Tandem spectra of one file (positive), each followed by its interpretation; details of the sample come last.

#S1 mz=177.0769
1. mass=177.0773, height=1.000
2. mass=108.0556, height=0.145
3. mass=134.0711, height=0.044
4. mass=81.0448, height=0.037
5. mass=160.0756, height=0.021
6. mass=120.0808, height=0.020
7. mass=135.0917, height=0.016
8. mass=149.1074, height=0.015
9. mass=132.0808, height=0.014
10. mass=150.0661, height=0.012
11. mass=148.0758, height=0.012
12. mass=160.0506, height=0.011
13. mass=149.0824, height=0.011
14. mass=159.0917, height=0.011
Ion C8H9N4O+, likely [M+H]+ of C8H8N4O; structure open. Confidence 0.96. Observed at 0.4 min.
Peak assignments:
  81.0448 C4H5N2+
  108.0556 C5H6N3+
  134.0711 C7H8N3+
  149.0824 C7H9N4+
  150.0661 C7H8N3O+
  160.0506 C8H6N3O+
  177.0773 C8H9N4O+ (precursor)

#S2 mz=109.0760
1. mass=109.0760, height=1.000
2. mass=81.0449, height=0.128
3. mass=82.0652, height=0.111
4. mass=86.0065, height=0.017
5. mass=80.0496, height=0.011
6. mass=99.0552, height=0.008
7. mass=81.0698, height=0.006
Ion formula C6H9N2+; adduct and structure open. Confidence 1.00. Observed at 0.5 min.
Peak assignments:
  80.0496 C5H6N+
  81.0449 C4H5N2+
  82.0652 C5H8N+
  109.0760 C6H9N2+ (precursor)

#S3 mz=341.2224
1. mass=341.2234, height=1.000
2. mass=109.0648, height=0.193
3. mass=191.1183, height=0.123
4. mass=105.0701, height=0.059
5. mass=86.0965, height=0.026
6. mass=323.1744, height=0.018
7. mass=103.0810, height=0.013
Ion formula C21H29N2O2+; adduct and structure open. Confidence 0.93. Observed at 3.8 min.
Peak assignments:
  86.0965 C5H12N+
  105.0701 C8H9+
  109.0648 C7H9O+
  191.1183 C11H15N2O+
  341.2234 C21H29N2O2+ (precursor)

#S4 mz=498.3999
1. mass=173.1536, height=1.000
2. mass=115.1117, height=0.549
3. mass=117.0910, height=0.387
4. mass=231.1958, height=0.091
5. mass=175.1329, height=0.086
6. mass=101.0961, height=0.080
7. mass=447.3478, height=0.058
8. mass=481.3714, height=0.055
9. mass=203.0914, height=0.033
Ion C25H56NO8+, likely [M+NH4]+ of C25H52O8; structure open. Confidence 0.99. Observed at 5.2 min.
Peak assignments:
  101.0961 C6H13O+
  115.1117 C7H15O+
  117.0910 C6H13O2+
  173.1536 C10H21O2+
  175.1329 C9H19O3+
  231.1958 C13H27O3+
  481.3714 C25H53O8+
Ranked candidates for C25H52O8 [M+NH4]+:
  30% CCCCOCC(C)OCC(C)OCC(C)OCC(C)OCC(C)OCC(C)OCC(C)O
  8% CC(C)COC(C)COC(C)COC(C)COC(C)COC(C)COC(C)COC(C)CO
  6% CCC(C)OCC(C)OCC(C)OCC(C)OCC(C)OCC(C)OCC(C)OCC(C)O
  6% CCCCOC(C)COC(C)COC(C)COC(C)COC(C)COC(C)COC(C)CO
  50% something else

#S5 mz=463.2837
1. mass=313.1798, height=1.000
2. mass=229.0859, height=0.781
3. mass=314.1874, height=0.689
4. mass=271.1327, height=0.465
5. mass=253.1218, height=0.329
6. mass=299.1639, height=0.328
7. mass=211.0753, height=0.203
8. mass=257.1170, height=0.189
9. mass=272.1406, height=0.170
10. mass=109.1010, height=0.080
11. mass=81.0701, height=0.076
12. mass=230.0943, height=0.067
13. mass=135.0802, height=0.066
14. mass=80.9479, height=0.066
Ion C30H39O4+, likely [M+H]+ of C30H38O4; structure open. Confidence 0.92. Observed at 6.4 min.
Peak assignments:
  81.0701 C6H9+
  109.1010 C8H13+
  135.0802 C9H11O+
  211.0753 C14H11O2+
  229.0859 C14H13O3+
  253.1218 C17H17O2+
  257.1170 C16H17O3+
  271.1327 C17H19O3+
  272.1406 C17H20O3+•
  299.1639 C19H23O3+
  313.1798 C20H25O3+
  314.1874 C20H26O3+•

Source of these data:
Sample origin: Homo sapiens
Mass spectrometer: Q Exactive
Preparation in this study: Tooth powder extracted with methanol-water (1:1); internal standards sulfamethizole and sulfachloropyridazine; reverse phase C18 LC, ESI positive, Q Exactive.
Extract: methanol-water (1:1)
Method: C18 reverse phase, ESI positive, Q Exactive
Material: tooth powder
Clinical group: no disease reported
Title: phase2 1000 teeth
Tags: Teeth, Stains
